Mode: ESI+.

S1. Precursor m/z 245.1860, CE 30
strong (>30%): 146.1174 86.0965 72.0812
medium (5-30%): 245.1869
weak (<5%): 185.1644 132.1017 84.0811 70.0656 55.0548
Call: Main product ions: 185.1644 C10H21N2O+, 146.1174 C7H16NO2+, 86.0965 C5H12N+, 72.0812 C4H10N+. Likely formula C12H24N2O3 ([M+H]+, ion C12H25N2O3+). Class: Carboxylic acids and derivatives. It comes off at 412 s.

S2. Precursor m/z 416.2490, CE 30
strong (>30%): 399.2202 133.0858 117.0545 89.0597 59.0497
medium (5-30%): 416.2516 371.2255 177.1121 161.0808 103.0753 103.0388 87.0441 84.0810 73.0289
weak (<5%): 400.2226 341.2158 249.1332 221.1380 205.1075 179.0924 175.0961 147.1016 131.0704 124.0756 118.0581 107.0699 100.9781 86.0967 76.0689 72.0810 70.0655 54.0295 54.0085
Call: Likely formula C17H34O10 ([M+NH4]+, ion C17H38NO10+). It comes off at 418 s.
Candidates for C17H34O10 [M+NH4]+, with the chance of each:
- COC(=O)COCCOCCOCCOCCOCCOCCOCCO 21%
- O=COCCOCCOCCOCCOCCOCCOCCOCCO (in silico) 10%
- O=C(O)CCOCCOCCOCCOCCOCCOCCOCCO 5%
- other 64%

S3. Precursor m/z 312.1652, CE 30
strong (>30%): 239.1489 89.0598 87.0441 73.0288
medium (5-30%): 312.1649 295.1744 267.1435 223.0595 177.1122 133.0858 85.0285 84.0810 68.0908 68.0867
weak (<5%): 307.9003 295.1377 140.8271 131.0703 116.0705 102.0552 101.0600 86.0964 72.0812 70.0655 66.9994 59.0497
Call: Peaks explained: 239.1489 C10H23O6+, 73.0288 C3H5O2+. Composition C12H26NO8+; not identified further. Class: Carboxylic acids and derivatives. It comes off at 410 s.

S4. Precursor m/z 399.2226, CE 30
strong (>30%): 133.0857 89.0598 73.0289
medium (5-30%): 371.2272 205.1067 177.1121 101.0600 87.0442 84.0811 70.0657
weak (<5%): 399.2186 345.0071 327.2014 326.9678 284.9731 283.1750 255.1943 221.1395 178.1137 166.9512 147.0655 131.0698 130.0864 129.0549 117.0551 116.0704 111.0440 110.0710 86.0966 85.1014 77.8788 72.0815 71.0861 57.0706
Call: Main product ions: 371.2272 C16H35O9+, 177.1121 C8H17O4+, 133.0857 C6H13O3+, 89.0598 C4H9O2+, 87.0442 C4H7O2+, 73.0289 C3H5O2+. Likely formula C17H34O10 ([M+H]+, ion C17H35O10+). It comes off at 407 s.
Candidates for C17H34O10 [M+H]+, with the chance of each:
- O=COCCOCCOCCOCCOCCOCCOCCOCCO (in silico) 17%
- O=C(O)CCOCCOCCOCCOCCOCCOCCOCCO 15%
- other 68%

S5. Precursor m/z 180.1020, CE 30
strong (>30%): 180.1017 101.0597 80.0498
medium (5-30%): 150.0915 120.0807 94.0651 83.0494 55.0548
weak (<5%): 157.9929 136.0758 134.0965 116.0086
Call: Composition C10H14NO2+; not identified further. Possibly formed in the source. It comes off at 415 s.

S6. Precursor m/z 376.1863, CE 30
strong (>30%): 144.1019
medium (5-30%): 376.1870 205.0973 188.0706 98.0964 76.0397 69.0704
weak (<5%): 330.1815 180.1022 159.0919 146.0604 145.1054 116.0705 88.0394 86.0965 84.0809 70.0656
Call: Fragments: 144.1019 C7H14NO2+, 98.0964 C6H12N+, 76.0397 C2H6NO2+. Likely formula C19H25N3O5 ([M+H]+, ion C19H26N3O5+). It comes off at 414 s.
Candidates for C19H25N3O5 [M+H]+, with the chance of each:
- CCC(C)C(NCC(=O)O)C(=O)NC(Cc1c[nH]c2ccccc12)C(=O)O (in silico) 12%
- other 88%

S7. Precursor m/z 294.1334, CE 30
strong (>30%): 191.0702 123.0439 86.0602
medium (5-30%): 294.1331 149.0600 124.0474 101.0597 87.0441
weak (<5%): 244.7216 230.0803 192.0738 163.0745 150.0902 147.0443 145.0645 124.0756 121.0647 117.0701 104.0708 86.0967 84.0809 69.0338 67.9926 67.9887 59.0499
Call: Main product ions: 191.0702 C11H11O3+, 123.0439 C7H7O2+, 86.0602 C4H8NO+. Composition C15H20NO5+; not identified further. It comes off at 421 s.

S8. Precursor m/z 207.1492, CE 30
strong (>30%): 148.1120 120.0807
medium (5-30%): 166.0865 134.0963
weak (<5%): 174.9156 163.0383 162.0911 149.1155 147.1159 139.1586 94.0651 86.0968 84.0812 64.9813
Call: Composition C12H19N2O+; not identified further. It comes off at 420 s.

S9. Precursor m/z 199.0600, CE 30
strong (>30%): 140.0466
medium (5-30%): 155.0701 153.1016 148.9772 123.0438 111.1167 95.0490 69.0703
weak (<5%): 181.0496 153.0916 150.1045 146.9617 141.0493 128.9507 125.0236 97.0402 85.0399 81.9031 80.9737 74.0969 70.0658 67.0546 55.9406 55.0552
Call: [M+H]+ of C9H10O5. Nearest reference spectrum Syringic acid, COc1cc(C(=O)O)cc(OC)c1O; the fit is partial, so an isomer is as likely. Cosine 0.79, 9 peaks. It comes off at 412 s.

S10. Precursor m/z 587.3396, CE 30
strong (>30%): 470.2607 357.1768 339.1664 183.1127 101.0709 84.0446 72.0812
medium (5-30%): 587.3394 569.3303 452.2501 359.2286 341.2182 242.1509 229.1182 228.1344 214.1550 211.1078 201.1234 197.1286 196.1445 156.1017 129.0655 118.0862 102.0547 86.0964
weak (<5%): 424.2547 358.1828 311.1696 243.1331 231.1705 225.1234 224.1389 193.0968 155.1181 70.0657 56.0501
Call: Peaks explained: 101.0709 C4H9N2O+, 84.0446 C4H6NO+. Likely formula C26H46N6O9 ([M+H]+, ion C26H47N6O9+). Class: Carboxylic acids and derivatives. It comes off at 408 s.

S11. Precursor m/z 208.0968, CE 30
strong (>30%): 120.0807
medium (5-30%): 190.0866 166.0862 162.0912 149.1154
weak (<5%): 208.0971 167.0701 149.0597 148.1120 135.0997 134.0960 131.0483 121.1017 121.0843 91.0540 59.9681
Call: Level 2: N-acetylphenylalanine | C11H13NO3 | [M+H]+ | CC(=O)NC(Cc1ccccc1)C(=O)O. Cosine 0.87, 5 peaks. It comes off at 421 s.

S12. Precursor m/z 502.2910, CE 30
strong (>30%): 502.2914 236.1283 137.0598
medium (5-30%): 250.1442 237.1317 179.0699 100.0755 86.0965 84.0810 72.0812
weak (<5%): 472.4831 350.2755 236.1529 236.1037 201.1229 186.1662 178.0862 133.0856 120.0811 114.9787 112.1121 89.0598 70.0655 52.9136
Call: Composition C27H40N3O6+; not identified further. Class: Phenols. It comes off at 415 s.

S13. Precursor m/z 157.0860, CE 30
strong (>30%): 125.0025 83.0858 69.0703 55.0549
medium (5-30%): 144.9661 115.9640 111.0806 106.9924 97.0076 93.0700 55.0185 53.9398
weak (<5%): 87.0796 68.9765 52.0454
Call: Composition C8H13O3+; not identified further. It comes off at 416 s.

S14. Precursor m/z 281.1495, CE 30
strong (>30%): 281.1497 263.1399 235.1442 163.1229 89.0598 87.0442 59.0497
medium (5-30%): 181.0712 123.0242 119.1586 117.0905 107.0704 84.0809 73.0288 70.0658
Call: Peaks explained: 263.1399 C14H19N2O3+, 235.1442 C13H19N2O2+, 59.0497 C3H7O+. Composition C14H21N2O4+; not identified further. It comes off at 420 s.
Candidates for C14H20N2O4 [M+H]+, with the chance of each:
- CCC(C)C(N=Cc1c(CO)cnc(C)c1O)C(=O)O 7%
- N6-(Benzyloxycarbonyl)-lysine(ZLys), NC(CCCCNC(=O)OCc1ccccc1)C(=O)O 6%
- CC1N=C(CCCCCCC2=NC(C)C(=O)O2)OC1=O 5%
- other 82%

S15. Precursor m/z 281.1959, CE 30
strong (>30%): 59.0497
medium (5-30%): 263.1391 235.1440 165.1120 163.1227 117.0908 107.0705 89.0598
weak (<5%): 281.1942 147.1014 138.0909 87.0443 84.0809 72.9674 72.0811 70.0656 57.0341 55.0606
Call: Main product ions: 117.0908 C6H13O2+, 107.0705 C4H11O3+, 89.0598 C4H9O2+, 59.0497 C3H7O+. Likely formula C13H28O6 ([M+H]+, ion C13H29O6+). It comes off at 411 s.
Candidates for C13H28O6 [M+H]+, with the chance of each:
- COCC(O)COC(C)COC(C)COC(C)CO 35%
- other 65%

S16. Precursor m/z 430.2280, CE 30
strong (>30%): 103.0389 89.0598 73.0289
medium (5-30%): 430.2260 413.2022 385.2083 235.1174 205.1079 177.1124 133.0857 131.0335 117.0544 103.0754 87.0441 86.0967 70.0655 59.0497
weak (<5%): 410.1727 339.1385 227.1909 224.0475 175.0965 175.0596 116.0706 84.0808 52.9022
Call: Fragment formulas: 413.2022 C17H33O11+, 385.2083 C16H33O10+, 133.0857 C6H13O3+, 103.0389 C4H7O3+, 89.0598 C4H9O2+, 73.0289 C3H5O2+. Ion formula probably C17H36NO11+. It comes off at 422 s.

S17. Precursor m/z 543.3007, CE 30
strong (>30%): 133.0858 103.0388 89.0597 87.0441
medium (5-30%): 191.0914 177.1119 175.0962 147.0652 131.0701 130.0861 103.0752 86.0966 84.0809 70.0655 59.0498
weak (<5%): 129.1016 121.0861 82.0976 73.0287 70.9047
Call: Composition C24H47O13+; not identified further. It comes off at 421 s.
Candidates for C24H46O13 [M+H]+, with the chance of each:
- CC(C)(C)OC(=O)COCCOCCOCCOCCOCCOCCOCCOCCOCC(=O)O 14%
- other 86%

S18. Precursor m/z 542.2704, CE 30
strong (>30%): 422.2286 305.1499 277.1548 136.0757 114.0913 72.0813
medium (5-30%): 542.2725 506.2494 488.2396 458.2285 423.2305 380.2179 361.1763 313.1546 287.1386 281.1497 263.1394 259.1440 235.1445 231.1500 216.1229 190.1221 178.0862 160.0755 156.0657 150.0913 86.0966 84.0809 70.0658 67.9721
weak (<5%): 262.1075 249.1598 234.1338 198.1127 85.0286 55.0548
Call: Assigned ions: 422.2286 C21H32N3O6+, 136.0757 C8H10NO+, 114.0913 C6H12NO+, 72.0813 C4H10N+. Likely formula C25H39N3O10 ([M+H]+, ion C25H40N3O10+). It comes off at 415 s.
Candidates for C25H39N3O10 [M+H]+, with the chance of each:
- CC(C)C(NC(=O)C(Cc1ccc(O)cc1)NC(=O)C(NC1OC(CO)C(O)C(O)C1O)C(C)C)C(=O)O (in silico) 15%
- other 85%

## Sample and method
Acquired on: Thermo Scientific Q Exactive Plus
